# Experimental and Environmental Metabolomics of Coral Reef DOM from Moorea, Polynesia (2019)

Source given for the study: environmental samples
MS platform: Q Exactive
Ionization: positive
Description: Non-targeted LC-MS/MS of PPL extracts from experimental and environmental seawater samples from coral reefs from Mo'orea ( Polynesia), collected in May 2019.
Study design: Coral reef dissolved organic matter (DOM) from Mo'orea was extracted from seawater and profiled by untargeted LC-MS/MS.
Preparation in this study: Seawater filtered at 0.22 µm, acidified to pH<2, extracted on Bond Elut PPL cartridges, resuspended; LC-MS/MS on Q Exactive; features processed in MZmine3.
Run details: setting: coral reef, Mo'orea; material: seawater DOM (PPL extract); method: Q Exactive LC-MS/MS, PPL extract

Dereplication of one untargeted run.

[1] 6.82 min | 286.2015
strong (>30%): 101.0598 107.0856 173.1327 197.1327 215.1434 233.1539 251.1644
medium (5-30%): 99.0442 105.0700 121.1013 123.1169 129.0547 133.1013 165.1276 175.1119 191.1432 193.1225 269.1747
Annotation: Composition C15H28NO4+; not identified further.
Annotated peaks: 99.0442 C5H7O2+ | 101.0598 C5H9O2+ | 105.0700 C8H9+ | 107.0856 C8H11+ | 123.1169 C9H15+ | 129.0547 C6H9O3+ | 165.1276 C11H17O+ | 173.1327 C13H17+ | 175.1119 C12H15O+ | 191.1432 C13H19O+ (C2H9NO3 lost) | 193.1225 C12H17O2+ (C3H11NO2 lost) | 197.1327 C15H17+ (H11NO4 lost) | 215.1434 C15H19O+ (H9NO3 lost) | 233.1539 C15H21O2+ (2 H2O + NH3 lost) | 251.1644 C15H23O3+ (H2O + NH3 lost) | 269.1747 C15H25O4+ (NH3 lost)

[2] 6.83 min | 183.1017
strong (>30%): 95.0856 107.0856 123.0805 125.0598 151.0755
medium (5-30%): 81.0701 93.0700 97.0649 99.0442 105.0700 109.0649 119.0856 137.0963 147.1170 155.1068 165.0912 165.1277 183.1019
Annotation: Composition C10H15O3+; not identified further.
Annotated peaks: 81.0701 C6H9+ | 93.0700 C7H9+ (C3H6O3 lost) | 95.0856 C7H11+ (C3H4O3 lost) | 97.0649 C6H9O+ (C4H6O2 lost) | 99.0442 C5H7O2+ (C5H8O lost) | 105.0700 C8H9+ (C2H6O3 lost) | 107.0856 C8H11+ (C2H4O3 lost) | 109.0649 C7H9O+ (C3H6O2 lost) | 119.0856 C9H11+ (CH2O2 + H2O lost) | 125.0598 C7H9O2+ (C3H6O lost) | 137.0963 C9H13O+ (CH2O2 lost) | 151.0755 C9H11O2+ (CH4O lost) | 155.1068 C9H15O2+ (CO lost) | 165.0912 C10H13O2+ (H2O lost) | 183.1019 precursor

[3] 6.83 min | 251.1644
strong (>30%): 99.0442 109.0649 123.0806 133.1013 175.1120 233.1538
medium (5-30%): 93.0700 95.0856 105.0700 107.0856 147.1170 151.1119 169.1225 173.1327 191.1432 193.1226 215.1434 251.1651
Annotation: Composition C15H23O3+; not identified further.
Annotated peaks: 93.0700 C7H9+ | 95.0856 C7H11+ | 99.0442 C5H7O2+ | 105.0700 C8H9+ | 107.0856 C8H11+ | 109.0649 C7H9O+ | 147.1170 C11H15+ | 151.1119 C10H15O+ | 169.1225 C10H17O2+ (C5H6O lost) | 173.1327 C13H17+ (C2H6O3 lost) | 175.1120 C12H15O+ (C3H8O2 lost) | 191.1432 C13H19O+ (C2H4O2 lost) | 193.1226 C12H17O2+ (C3H6O lost) | 215.1434 C15H19O+ (2 H2O lost) | 233.1538 C15H21O2+ (H2O lost) | 251.1651 precursor

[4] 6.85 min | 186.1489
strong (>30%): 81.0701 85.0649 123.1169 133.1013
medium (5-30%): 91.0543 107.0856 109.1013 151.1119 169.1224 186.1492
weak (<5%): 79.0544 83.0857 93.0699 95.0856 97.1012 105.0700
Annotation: Composition C10H20NO2+; not identified further.
Annotated peaks: 81.0701 C6H9+ | 83.0857 C6H11+ | 85.0649 C5H9O+ | 91.0543 C7H7+ (C3H13NO2 lost) | 107.0856 C8H11+ (C2H9NO2 lost) | 109.1013 C8H13+ (C2H7NO2 lost) | 123.1169 C9H15+ (CH5NO2 lost) | 151.1119 C10H15O+ (H2O + NH3 lost) | 169.1224 C10H17O2+ (NH3 lost) | 186.1492 precursor

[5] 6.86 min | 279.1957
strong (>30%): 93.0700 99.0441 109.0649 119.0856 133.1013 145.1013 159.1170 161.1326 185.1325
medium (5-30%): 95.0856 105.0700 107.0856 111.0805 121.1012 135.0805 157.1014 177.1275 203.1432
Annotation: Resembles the [M+H]+ spectrum of Rupestonic acid (C=C(C(=O)O)C1CCC(C)C2CC(=O)C(C)=C2C1, m/z 249.1485); the precursor differs by +C2H6. Likely C17H26O3, observed as [M+H]+. The formula is firmer than the structure.
Annotated peaks: 93.0700 C7H9+ | 95.0856 C7H11+ | 105.0700 C8H9+ | 107.0856 C8H11+ | 109.0649 C7H9O+ | 111.0805 C7H11O+ | 119.0856 C9H11+ | 135.0805 C9H11O+ | 145.1013 C11H13+ | 159.1170 C12H15+ | 161.1326 C12H17+ | 177.1275 C12H17O+ | 185.1325 C14H17+ (C3H10O3 lost) | 203.1432 C14H19O+ (C3H8O2 lost)

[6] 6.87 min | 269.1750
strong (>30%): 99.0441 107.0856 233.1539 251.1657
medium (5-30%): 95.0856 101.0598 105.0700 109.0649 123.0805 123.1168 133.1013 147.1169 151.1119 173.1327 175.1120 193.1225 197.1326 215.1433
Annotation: Composition C15H25O4+; not identified further.
Annotated peaks: 95.0856 C7H11+ | 99.0441 C5H7O2+ | 101.0598 C5H9O2+ | 105.0700 C8H9+ | 107.0856 C8H11+ | 109.0649 C7H9O+ | 123.1168 C9H15+ | 147.1169 C11H15+ | 151.1119 C10H15O+ | 173.1327 C13H17+ (C2H8O4 lost) | 175.1120 C12H15O+ (C3H10O3 lost) | 193.1225 C12H17O2+ (C3H8O2 lost) | 197.1326 C15H17+ (H8O4 lost) | 215.1433 C15H19O+ (3 H2O lost) | 233.1539 C15H21O2+ (2 H2O lost)

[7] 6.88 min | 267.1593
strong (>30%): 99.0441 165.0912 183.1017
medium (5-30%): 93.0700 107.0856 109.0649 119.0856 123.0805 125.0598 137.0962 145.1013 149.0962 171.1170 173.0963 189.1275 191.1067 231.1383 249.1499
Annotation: Composition C15H23O4+; not identified further.
Annotated peaks: 93.0700 C7H9+ | 99.0441 C5H7O2+ | 107.0856 C8H11+ | 109.0649 C7H9O+ | 119.0856 C9H11+ | 125.0598 C7H9O2+ | 137.0962 C9H13O+ | 145.1013 C11H13+ | 149.0962 C10H13O+ | 165.0912 C10H13O2+ | 171.1170 C13H15+ (C2H8O4 lost) | 173.0963 C12H13O+ (C3H10O3 lost) | 183.1017 C10H15O3+ (C5H8O lost) | 189.1275 C13H17O+ (C2H6O3 lost) | 191.1067 C12H15O2+ (C3H8O2 lost) | 231.1383 C15H19O2+ (2 H2O lost)

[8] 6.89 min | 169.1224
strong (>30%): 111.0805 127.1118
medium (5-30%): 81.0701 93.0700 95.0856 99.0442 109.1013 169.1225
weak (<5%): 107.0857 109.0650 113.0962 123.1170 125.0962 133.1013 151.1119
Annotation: Composition C10H17O2+; not identified further.
Annotated peaks: 81.0701 C6H9+ (C4H8O2 lost) | 93.0700 C7H9+ (C3H8O2 lost) | 95.0856 C7H11+ (C3H6O2 lost) | 99.0442 C5H7O2+ (C5H10 lost) | 107.0857 C8H11+ (C2H6O2 lost) | 109.1013 C8H13+ (C2H4O2 lost) | 111.0805 C7H11O+ (C3H6O lost) | 127.1118 C8H15O+ (C2H2O lost) | 169.1225 precursor

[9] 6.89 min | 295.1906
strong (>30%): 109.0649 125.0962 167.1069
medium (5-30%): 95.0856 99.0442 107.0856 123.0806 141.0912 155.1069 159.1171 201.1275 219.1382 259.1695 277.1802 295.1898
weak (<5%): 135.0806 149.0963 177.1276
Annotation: Ion C17H27O4+, likely [M+H]+ of C17H26O4; structure open.
Annotated peaks: 95.0856 C7H11+ | 99.0442 C5H7O2+ | 107.0856 C8H11+ | 109.0649 C7H9O+ | 125.0962 C8H13O+ | 135.0806 C9H11O+ | 141.0912 C8H13O2+ | 149.0963 C10H13O+ | 155.1069 C9H15O2+ | 159.1171 C12H15+ | 167.1069 C10H15O2+ | 177.1276 C12H17O+ | 201.1275 C14H17O+ (C3H10O3 lost) | 219.1382 C14H19O2+ (C3H8O2 lost) | 259.1695 C17H23O2+ (2 H2O lost) | 277.1802 C17H25O3+ (H2O lost) | 295.1898 precursor

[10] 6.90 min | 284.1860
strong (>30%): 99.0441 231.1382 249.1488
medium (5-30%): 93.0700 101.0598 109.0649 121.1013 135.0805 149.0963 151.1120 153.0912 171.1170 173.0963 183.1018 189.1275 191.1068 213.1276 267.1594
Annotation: Ion C15H26NO4+, likely [M+NH4]+ of C15H22O4; structure open.
Annotated peaks: 93.0700 C7H9+ | 99.0441 C5H7O2+ | 101.0598 C5H9O2+ | 109.0649 C7H9O+ | 135.0805 C9H11O+ | 149.0963 C10H13O+ | 151.1120 C10H15O+ | 153.0912 C9H13O2+ | 171.1170 C13H15+ | 173.0963 C12H13O+ | 183.1018 C10H15O3+ | 189.1275 C13H17O+ (C2H9NO3 lost) | 191.1068 C12H15O2+ (C3H11NO2 lost) | 213.1276 C15H17O+ (H9NO3 lost) | 231.1382 C15H19O2+ (2 H2O + NH3 lost) | 249.1488 C15H21O3+ (H2O + NH3 lost) | 267.1594 C15H23O4+ (NH3 lost)

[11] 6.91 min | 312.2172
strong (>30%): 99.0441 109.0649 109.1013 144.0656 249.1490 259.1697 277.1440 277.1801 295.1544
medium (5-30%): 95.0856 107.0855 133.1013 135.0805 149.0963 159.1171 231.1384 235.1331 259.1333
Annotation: Composition C17H30NO4+; not identified further.
Annotated peaks: 95.0856 C7H11+ | 99.0441 C5H7O2+ | 107.0855 C8H11+ | 109.0649 C7H9O+ | 109.1013 C8H13+ | 135.0805 C9H11O+ | 149.0963 C10H13O+ | 159.1171 C12H15+ | 231.1384 C15H19O2+ (C2H11NO2 lost) | 235.1331 C14H19O3+ (C3H11NO lost) | 249.1490 C15H21O3+ (C2H9NO lost) | 259.1697 C17H23O2+ (2 H2O + NH3 lost) | 277.1801 C17H25O3+ (H2O + NH3 lost)

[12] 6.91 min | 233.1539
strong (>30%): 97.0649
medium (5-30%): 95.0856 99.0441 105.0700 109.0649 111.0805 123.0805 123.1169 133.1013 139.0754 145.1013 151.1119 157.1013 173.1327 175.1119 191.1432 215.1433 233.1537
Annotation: Composition C15H21O2+; not identified further.
Annotated peaks: 95.0856 C7H11+ | 97.0649 C6H9O+ | 99.0441 C5H7O2+ | 105.0700 C8H9+ | 109.0649 C7H9O+ | 111.0805 C7H11O+ | 123.1169 C9H15+ | 139.0754 C8H11O2+ (C7H10 lost) | 145.1013 C11H13+ (C4H8O2 lost) | 151.1119 C10H15O+ (C5H6O lost) | 157.1013 C12H13+ (C3H8O2 lost) | 173.1327 C13H17+ (C2H4O2 lost) | 175.1119 C12H15O+ (C3H6O lost) | 191.1432 C13H19O+ (C2H2O lost) | 215.1433 C15H19O+ (H2O lost) | 233.1537 precursor

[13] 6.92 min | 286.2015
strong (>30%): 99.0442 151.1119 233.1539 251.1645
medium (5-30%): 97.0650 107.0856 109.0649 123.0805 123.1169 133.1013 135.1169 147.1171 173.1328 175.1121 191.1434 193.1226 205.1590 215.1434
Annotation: Composition C15H28NO4+; not identified further.
Annotated peaks: 97.0650 C6H9O+ | 99.0442 C5H7O2+ | 107.0856 C8H11+ | 109.0649 C7H9O+ | 123.1169 C9H15+ | 135.1169 C10H15+ | 147.1171 C11H15+ | 151.1119 C10H15O+ | 173.1328 C13H17+ | 175.1121 C12H15O+ | 191.1434 C13H19O+ (C2H9NO3 lost) | 193.1226 C12H17O2+ (C3H11NO2 lost) | 205.1590 C14H21O+ (CH7NO3 lost) | 215.1434 C15H19O+ (H9NO3 lost) | 233.1539 C15H21O2+ (2 H2O + NH3 lost) | 251.1645 C15H23O3+ (H2O + NH3 lost)

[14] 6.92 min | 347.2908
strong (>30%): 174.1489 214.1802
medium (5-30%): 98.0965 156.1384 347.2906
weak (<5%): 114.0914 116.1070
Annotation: Composition C18H39N2O4+; not identified further.
Annotated peaks: 98.0965 C6H12N+ | 116.1070 C6H14NO+ | 156.1384 C9H18NO+ | 174.1489 C9H20NO2+ | 214.1802 C12H24NO2+ | 347.2906 precursor

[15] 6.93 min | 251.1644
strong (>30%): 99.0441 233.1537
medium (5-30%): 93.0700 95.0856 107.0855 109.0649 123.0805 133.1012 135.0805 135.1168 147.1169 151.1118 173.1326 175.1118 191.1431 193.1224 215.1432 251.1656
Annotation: Composition C15H23O3+; not identified further.
Annotated peaks: 93.0700 C7H9+ | 95.0856 C7H11+ | 99.0441 C5H7O2+ | 107.0855 C8H11+ | 109.0649 C7H9O+ | 135.0805 C9H11O+ | 135.1168 C10H15+ | 147.1169 C11H15+ | 151.1118 C10H15O+ | 173.1326 C13H17+ (C2H6O3 lost) | 175.1118 C12H15O+ (C3H8O2 lost) | 191.1431 C13H19O+ (C2H4O2 lost) | 193.1224 C12H17O2+ (C3H6O lost) | 215.1432 C15H19O+ (2 H2O lost) | 233.1537 C15H21O2+ (H2O lost) | 251.1656 precursor

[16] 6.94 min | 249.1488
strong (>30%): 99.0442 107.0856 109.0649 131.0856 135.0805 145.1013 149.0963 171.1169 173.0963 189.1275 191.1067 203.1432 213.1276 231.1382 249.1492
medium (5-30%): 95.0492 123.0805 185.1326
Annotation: Composition C15H21O3+; not identified further. Likely class: Prenol lipids.
Annotated peaks: 95.0492 C6H7O+ | 99.0442 C5H7O2+ | 107.0856 C8H11+ | 109.0649 C7H9O+ | 131.0856 C10H11+ | 135.0805 C9H11O+ | 145.1013 C11H13+ | 149.0963 C10H13O+ | 171.1169 C13H15+ (C2H6O3 lost) | 173.0963 C12H13O+ (C3H8O2 lost) | 185.1326 C14H17+ (CH2O2 + H2O lost) | 189.1275 C13H17O+ (C2H4O2 lost) | 191.1067 C12H15O2+ (C3H6O lost) | 203.1432 C14H19O+ (CH2O2 lost) | 213.1276 C15H17O+ (2 H2O lost) | 231.1382 C15H19O2+ (H2O lost) | 249.1492 precursor

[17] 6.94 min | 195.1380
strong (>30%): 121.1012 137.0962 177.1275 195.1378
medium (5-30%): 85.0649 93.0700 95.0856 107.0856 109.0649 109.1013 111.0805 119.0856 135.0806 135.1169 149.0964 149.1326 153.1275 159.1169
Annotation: Composition C12H19O2+; not identified further.
Annotated peaks: 85.0649 C5H9O+ | 93.0700 C7H9+ | 95.0856 C7H11+ | 107.0856 C8H11+ (C4H8O2 lost) | 109.0649 C7H9O+ (C5H10O lost) | 109.1013 C8H13+ (C4H6O2 lost) | 111.0805 C7H11O+ (C5H8O lost) | 119.0856 C9H11+ (C3H8O2 lost) | 135.0806 C9H11O+ (C3H8O lost) | 135.1169 C10H15+ (C2H4O2 lost) | 137.0962 C9H13O+ (C3H6O lost) | 149.0964 C10H13O+ (C2H6O lost) | 149.1326 C11H17+ (CH2O2 lost) | 153.1275 C10H17O+ (C2H2O lost) | 159.1169 C12H15+ (2 H2O lost) | 177.1275 C12H17O+ (H2O lost) | 195.1378 precursor

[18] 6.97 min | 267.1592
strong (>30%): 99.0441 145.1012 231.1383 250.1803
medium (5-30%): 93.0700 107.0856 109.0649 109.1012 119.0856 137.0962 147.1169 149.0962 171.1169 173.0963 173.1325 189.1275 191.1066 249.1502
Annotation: Composition C15H23O4+; not identified further.
Annotated peaks: 93.0700 C7H9+ | 99.0441 C5H7O2+ | 107.0856 C8H11+ | 109.0649 C7H9O+ | 109.1012 C8H13+ | 119.0856 C9H11+ | 137.0962 C9H13O+ | 145.1012 C11H13+ | 147.1169 C11H15+ | 149.0962 C10H13O+ | 171.1169 C13H15+ (C2H8O4 lost) | 173.0963 C12H13O+ (C3H10O3 lost) | 173.1325 C13H17+ (C2H6O4 lost) | 189.1275 C13H17O+ (C2H6O3 lost) | 191.1066 C12H15O2+ (C3H8O2 lost) | 231.1383 C15H19O2+ (2 H2O lost)

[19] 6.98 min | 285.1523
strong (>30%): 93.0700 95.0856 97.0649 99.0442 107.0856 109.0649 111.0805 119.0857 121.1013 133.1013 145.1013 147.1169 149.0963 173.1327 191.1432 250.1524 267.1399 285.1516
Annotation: Composition C15H25O3S+; not identified further. This ion alone may not settle the call.
Annotated peaks: 93.0700 C7H9+ | 95.0856 C7H11+ | 97.0649 C6H9O+ | 99.0442 C5H7O2+ | 107.0856 C8H11+ | 109.0649 C7H9O+ | 111.0805 C7H11O+ | 119.0857 C9H11+ | 145.1013 C11H13+ | 147.1169 C11H15+ | 149.0963 C10H13O+ | 173.1327 C13H17+ | 191.1432 C13H19O+ (C2H6O2S lost) | 285.1516 precursor

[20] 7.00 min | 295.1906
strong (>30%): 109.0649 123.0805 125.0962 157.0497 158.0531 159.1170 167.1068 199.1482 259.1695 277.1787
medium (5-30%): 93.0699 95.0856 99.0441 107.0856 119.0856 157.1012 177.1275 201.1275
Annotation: Composition C17H27O4+; not identified further.
Annotated peaks: 93.0699 C7H9+ | 95.0856 C7H11+ | 99.0441 C5H7O2+ | 107.0856 C8H11+ | 109.0649 C7H9O+ | 119.0856 C9H11+ | 125.0962 C8H13O+ | 157.0497 C7H9O4+ | 157.1012 C12H13+ | 159.1170 C12H15+ | 167.1068 C10H15O2+ | 177.1275 C12H17O+ | 199.1482 C15H19+ (C2H8O4 lost) | 201.1275 C14H17O+ (C3H10O3 lost) | 259.1695 C17H23O2+ (2 H2O lost)

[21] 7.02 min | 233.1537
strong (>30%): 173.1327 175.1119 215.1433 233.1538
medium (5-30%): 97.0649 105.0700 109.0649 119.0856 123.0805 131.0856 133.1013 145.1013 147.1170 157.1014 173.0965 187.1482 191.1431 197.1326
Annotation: Composition C15H21O2+; not identified further.
Annotated peaks: 97.0649 C6H9O+ | 105.0700 C8H9+ | 109.0649 C7H9O+ | 119.0856 C9H11+ | 131.0856 C10H11+ | 145.1013 C11H13+ (C4H8O2 lost) | 147.1170 C11H15+ (C4H6O2 lost) | 157.1014 C12H13+ (C3H8O2 lost) | 173.0965 C12H13O+ (C3H8O lost) | 173.1327 C13H17+ (C2H4O2 lost) | 175.1119 C12H15O+ (C3H6O lost) | 187.1482 C14H19+ (CH2O2 lost) | 191.1431 C13H19O+ (C2H2O lost) | 197.1326 C15H17+ (2 H2O lost) | 215.1433 C15H19O+ (H2O lost) | 233.1538 precursor

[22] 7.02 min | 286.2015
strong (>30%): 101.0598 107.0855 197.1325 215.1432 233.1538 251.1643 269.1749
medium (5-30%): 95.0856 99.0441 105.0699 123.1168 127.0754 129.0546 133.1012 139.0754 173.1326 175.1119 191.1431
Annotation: Ion C15H28NO4+, likely [M+NH4]+ of C15H24O4; structure open.
Annotated peaks: 95.0856 C7H11+ | 99.0441 C5H7O2+ | 101.0598 C5H9O2+ | 105.0699 C8H9+ | 107.0855 C8H11+ | 123.1168 C9H15+ | 127.0754 C7H11O2+ | 129.0546 C6H9O3+ | 139.0754 C8H11O2+ | 173.1326 C13H17+ | 175.1119 C12H15O+ | 191.1431 C13H19O+ (C2H9NO3 lost) | 197.1325 C15H17+ (H11NO4 lost) | 215.1432 C15H19O+ (H9NO3 lost) | 233.1538 C15H21O2+ (2 H2O + NH3 lost) | 251.1643 C15H23O3+ (H2O + NH3 lost) | 269.1749 C15H25O4+ (NH3 lost)

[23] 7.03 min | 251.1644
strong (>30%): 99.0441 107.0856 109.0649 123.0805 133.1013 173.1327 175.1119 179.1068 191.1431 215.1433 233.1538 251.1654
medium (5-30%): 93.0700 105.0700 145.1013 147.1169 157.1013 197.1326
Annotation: Composition C15H23O3+; not identified further.
Annotated peaks: 93.0700 C7H9+ | 99.0441 C5H7O2+ | 105.0700 C8H9+ | 107.0856 C8H11+ | 109.0649 C7H9O+ | 145.1013 C11H13+ | 147.1169 C11H15+ | 157.1013 C12H13+ (C3H10O3 lost) | 173.1327 C13H17+ (C2H6O3 lost) | 175.1119 C12H15O+ (C3H8O2 lost) | 179.1068 C11H15O2+ (C4H8O lost) | 191.1431 C13H19O+ (C2H4O2 lost) | 197.1326 C15H17+ (3 H2O lost) | 215.1433 C15H19O+ (2 H2O lost) | 233.1538 C15H21O2+ (H2O lost) | 251.1654 precursor

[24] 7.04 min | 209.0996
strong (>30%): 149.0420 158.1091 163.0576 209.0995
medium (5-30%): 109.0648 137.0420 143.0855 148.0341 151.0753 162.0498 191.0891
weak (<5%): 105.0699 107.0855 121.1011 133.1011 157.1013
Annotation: Composition C12H17OS+; not identified further.
Annotated peaks: 109.0648 C7H9O+ | 137.0420 C8H9S+ (C4H8O lost) | 143.0855 C11H11+ (CH6OS lost) | 149.0420 C9H9S+ (C3H8O lost) | 158.1091 C12H14+• | 162.0498 C10H10S+• | 163.0576 C10H11S+ (C2H6O lost) | 191.0891 C12H15S+ (H2O lost) | 209.0995 precursor

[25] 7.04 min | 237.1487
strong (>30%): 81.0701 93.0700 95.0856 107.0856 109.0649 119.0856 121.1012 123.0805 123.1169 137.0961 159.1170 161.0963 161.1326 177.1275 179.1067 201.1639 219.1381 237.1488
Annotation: Composition C14H21O3+; not identified further. Possibly formed in the source.
Annotated peaks: 81.0701 C6H9+ | 93.0700 C7H9+ | 95.0856 C7H11+ | 107.0856 C8H11+ | 109.0649 C7H9O+ | 119.0856 C9H11+ | 123.1169 C9H15+ | 137.0961 C9H13O+ | 159.1170 C12H15+ (C2H6O3 lost) | 161.0963 C11H13O+ (C3H8O2 lost) | 161.1326 C12H17+ (C2H4O3 lost) | 177.1275 C12H17O+ (C2H4O2 lost) | 179.1067 C11H15O2+ (C3H6O lost) | 219.1381 C14H19O2+ (H2O lost) | 237.1488 precursor

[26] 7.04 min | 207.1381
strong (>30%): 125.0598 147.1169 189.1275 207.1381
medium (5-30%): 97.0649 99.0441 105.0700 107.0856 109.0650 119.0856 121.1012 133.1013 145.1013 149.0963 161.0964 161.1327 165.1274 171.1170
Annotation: Composition C13H19O2+; not identified further.
Annotated peaks: 97.0649 C6H9O+ | 99.0441 C5H7O2+ | 105.0700 C8H9+ | 107.0856 C8H11+ | 109.0650 C7H9O+ (C6H10O lost) | 119.0856 C9H11+ (C4H8O2 lost) | 125.0598 C7H9O2+ (C6H10 lost) | 145.1013 C11H13+ (C2H6O2 lost) | 147.1169 C11H15+ (C2H4O2 lost) | 149.0963 C10H13O+ (C3H6O lost) | 161.0964 C11H13O+ (C2H6O lost) | 161.1327 C12H17+ (CH2O2 lost) | 165.1274 C11H17O+ (C2H2O lost) | 171.1170 C13H15+ (2 H2O lost) | 189.1275 C13H17O+ (H2O lost) | 207.1381 precursor

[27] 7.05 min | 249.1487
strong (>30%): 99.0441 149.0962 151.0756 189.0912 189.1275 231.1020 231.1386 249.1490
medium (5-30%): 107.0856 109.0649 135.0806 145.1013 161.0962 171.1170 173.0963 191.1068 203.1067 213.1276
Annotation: Composition C15H21O3+; not identified further.
Annotated peaks: 99.0441 C5H7O2+ | 107.0856 C8H11+ | 109.0649 C7H9O+ | 135.0806 C9H11O+ | 145.1013 C11H13+ | 149.0962 C10H13O+ | 151.0756 C9H11O2+ (C6H10O lost) | 161.0962 C11H13O+ (C4H8O2 lost) | 171.1170 C13H15+ (C2H6O3 lost) | 173.0963 C12H13O+ (C3H8O2 lost) | 189.0912 C12H13O2+ (C3H8O lost) | 189.1275 C13H17O+ (C2H4O2 lost) | 191.1068 C12H15O2+ (C3H6O lost) | 203.1067 C13H15O2+ (C2H6O lost) | 213.1276 C15H17O+ (2 H2O lost) | 231.1386 C15H19O2+ (H2O lost) | 249.1490 precursor

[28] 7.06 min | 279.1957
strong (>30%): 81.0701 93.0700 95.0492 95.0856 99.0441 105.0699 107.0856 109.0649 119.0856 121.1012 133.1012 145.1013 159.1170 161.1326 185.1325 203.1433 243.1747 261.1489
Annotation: Composition C17H27O3+; not identified further.
Annotated peaks: 81.0701 C6H9+ | 93.0700 C7H9+ | 95.0492 C6H7O+ | 95.0856 C7H11+ | 99.0441 C5H7O2+ | 105.0699 C8H9+ | 107.0856 C8H11+ | 109.0649 C7H9O+ | 119.0856 C9H11+ | 145.1013 C11H13+ | 159.1170 C12H15+ | 161.1326 C12H17+ | 185.1325 C14H17+ (C3H10O3 lost) | 203.1433 C14H19O+ (C3H8O2 lost) | 243.1747 C17H23O+ (2 H2O lost)

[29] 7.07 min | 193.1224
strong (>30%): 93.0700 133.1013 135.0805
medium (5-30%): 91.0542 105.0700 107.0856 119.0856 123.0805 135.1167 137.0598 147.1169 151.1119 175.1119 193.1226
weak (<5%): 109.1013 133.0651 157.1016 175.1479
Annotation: Composition C12H17O2+; not identified further.
Annotated peaks: 91.0542 C7H7+ | 93.0700 C7H9+ | 105.0700 C8H9+ (C4H8O2 lost) | 107.0856 C8H11+ (C4H6O2 lost) | 109.1013 C8H13+ (C4H4O2 lost) | 119.0856 C9H11+ (C3H6O2 lost) | 133.0651 C9H9O+ (C3H8O lost) | 135.0805 C9H11O+ (C3H6O lost) | 135.1167 C10H15+ (C2H2O2 lost) | 137.0598 C8H9O2+ (C4H8 lost) | 147.1169 C11H15+ (CH2O2 lost) | 151.1119 C10H15O+ (C2H2O lost) | 157.1016 C12H13+ (2 H2O lost) | 175.1119 C12H15O+ (H2O lost) | 193.1226 precursor
